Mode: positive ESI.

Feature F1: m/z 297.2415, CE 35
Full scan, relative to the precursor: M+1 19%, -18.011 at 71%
81.070 100 C6H9+
95.085 92 C7H11+
57.070 85 C4H9+
109.101 81 C8H13+
82.074 78
121.101 76 C9H13+
196.896 76
104.861 69
92.913 69
137.122 68
Ion formula C18H33O3+; adduct and structure open. (p = 0.93). Retention 755 s.
Structure candidates for C18H32O3 [M+H]+, most likely first: CC(C)=CCCC(C)=CCCC(C)=CCOC(CO)CO, p=0.19; CC(C)=CCCC(C)=CCCC(C)OC(=O)OCC(C)C, p=0.06; ethyl 3-hydroxy-4,8,12-trimethyltrideca-7,11-dienoate, CCOC(=O)CC(O)C(C)CCC=C(C)CCC=C(C)C, p=0.04; something else, p=0.71

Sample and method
Sample origin: Homo sapiens
Mass spectrometer: Obitrap ID-X Tribrid
Sample: method: HILIC, positive ESI, metabolomics; clinical group: deceased body donor; decomposition stage: Skeletonised; time: 872 days post-mortem; material: tibial bone
Title: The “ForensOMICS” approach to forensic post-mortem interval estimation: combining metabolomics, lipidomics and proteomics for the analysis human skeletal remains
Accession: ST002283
